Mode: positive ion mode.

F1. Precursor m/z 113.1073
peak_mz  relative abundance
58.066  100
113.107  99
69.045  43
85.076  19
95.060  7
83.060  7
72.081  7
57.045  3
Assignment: Likely formula C6H12N2 ([M+H]+, ion C6H13N2+). RT 11.7 min.
Peak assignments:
58.066: C3H8N+
69.045: C3H5N2+
72.081: C4H10N+
83.060: C4H7N2+
85.076: C4H9N2+
113.107: C6H13N2+ precursor
Structure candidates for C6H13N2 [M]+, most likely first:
cyanomethyl-ethyl-dimethylazanium, CC[N+](C)(C)CC#N (0.15)
something else (0.85)

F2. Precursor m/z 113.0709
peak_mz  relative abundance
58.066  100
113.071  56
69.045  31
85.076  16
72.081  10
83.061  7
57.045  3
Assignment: The ion is C5H9N2O+. RT 11.8 min.
Peak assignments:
58.066: C3H8N+
69.045: C3H5N2+
83.061: C4H7N2+
85.076: C4H9N2+
113.071: C5H9N2O+ precursor

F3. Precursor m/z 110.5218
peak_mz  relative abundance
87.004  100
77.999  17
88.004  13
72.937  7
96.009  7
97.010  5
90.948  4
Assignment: Not annotated. RT 12.0 min.

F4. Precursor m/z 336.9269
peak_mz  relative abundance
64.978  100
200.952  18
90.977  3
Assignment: Not annotated. RT 11.9 min.

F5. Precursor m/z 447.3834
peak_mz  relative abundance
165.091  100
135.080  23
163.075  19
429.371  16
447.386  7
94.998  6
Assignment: The ion is C29H51O3+. Class: Prenol lipids. RT 10.1 min.
Peak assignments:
135.080: C9H11O+
163.075: C10H11O2+
165.091: C10H13O2+
447.386: C29H51O3+ precursor

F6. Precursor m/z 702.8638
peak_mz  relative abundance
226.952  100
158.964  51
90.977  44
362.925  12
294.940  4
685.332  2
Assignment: No annotation. RT 11.8 min.

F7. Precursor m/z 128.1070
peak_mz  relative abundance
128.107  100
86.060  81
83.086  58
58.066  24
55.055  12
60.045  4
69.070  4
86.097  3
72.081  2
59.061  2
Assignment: Likely formula C7H13NO ([M+H]+, ion C7H14NO+). RT 11.8 min.
Peak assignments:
55.055: C4H7+
58.066: C3H8N+
60.045: C2H6NO+
69.070: C5H9+
83.086: C6H11+
86.060: C4H8NO+
128.107: C7H14NO+ precursor

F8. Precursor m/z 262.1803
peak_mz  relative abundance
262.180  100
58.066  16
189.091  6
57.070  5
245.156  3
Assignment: The ion is C16H24NO2+. RT 11.8 min.
Peak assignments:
57.070: C4H9+
58.066: C3H8N+
189.091: C12H13O2+
262.180: C16H24NO2+ precursor

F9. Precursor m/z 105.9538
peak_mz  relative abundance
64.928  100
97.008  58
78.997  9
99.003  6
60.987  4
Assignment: Not annotated. RT 11.9 min.

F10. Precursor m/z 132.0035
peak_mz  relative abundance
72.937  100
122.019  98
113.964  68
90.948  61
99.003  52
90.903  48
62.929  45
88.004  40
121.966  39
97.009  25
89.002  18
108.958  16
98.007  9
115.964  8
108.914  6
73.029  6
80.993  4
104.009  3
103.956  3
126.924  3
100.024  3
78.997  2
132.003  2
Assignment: No confident match or formula. RT 12.0 min.

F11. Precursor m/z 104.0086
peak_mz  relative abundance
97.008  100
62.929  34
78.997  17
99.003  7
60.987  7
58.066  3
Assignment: No confident match or formula. RT 12.0 min.

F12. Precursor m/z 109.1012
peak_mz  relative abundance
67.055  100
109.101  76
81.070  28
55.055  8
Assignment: The ion is C8H13+. RT 10.3 min.
Peak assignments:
55.055: C4H7+
67.055: C5H7+
81.070: C6H9+
109.101: C8H13+ precursor

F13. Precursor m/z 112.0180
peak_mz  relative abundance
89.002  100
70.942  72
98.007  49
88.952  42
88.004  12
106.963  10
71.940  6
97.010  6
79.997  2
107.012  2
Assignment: No confident match or formula. RT 12.0 min.

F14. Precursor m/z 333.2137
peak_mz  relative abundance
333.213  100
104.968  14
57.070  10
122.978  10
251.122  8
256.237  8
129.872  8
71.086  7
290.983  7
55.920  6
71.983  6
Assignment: Unknown. RT 11.9 min.

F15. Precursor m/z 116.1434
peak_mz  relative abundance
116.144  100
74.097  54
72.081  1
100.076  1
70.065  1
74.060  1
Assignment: Likely formula C7H17N ([M+H]+, ion C7H18N+). RT 11.8 min.
Peak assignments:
74.097: C4H12N+
116.144: C7H18N+ precursor

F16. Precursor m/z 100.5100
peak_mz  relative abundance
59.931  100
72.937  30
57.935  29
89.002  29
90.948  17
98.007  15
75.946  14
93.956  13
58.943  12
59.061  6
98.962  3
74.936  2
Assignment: No annotation. RT 12.0 min.

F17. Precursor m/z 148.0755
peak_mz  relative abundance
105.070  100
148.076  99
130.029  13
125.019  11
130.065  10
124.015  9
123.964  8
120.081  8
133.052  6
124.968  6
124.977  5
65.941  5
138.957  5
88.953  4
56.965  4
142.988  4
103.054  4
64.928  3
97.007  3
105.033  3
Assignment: The ion is C9H10NO+. RT 12.1 min.
Peak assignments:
105.070: C8H9+
120.081: C8H10N+
130.065: C9H8N+
148.076: C9H10NO+ precursor

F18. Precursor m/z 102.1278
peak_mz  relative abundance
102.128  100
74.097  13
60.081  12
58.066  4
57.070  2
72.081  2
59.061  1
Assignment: The ion is C6H16N+. Class: Organonitrogen compounds. RT 11.8 min.
Peak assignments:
57.070: C4H9+
58.066: C3H8N+
60.081: C3H10N+
72.081: C4H10N+
74.097: C4H12N+
102.128: C6H16N+ precursor

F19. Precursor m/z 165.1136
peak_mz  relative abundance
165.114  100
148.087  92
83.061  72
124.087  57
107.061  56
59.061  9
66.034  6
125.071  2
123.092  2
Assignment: The ion is C8H13N4+. RT 11.8 min.
Peak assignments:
59.061: C2H7N2+
66.034: C4H4N+
83.061: C4H7N2+
107.061: C6H7N2+
124.087: C6H10N3+
148.087: C8H10N3+
165.114: C8H13N4+ precursor

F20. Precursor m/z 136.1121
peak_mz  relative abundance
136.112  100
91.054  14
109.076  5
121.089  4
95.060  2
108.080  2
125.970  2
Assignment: The ion is C9H14N+. RT 11.8 min.
Peak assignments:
91.054: C7H7+
108.080: C7H10N+
136.112: C9H14N+ precursor

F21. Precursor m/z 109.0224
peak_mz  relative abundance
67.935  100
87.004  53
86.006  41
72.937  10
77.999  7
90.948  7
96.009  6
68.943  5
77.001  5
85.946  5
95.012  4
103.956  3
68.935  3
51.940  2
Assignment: No confident match or formula. RT 12.1 min.

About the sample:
Source given for the study: environmental samples
Acquired on: Q Exactive
Run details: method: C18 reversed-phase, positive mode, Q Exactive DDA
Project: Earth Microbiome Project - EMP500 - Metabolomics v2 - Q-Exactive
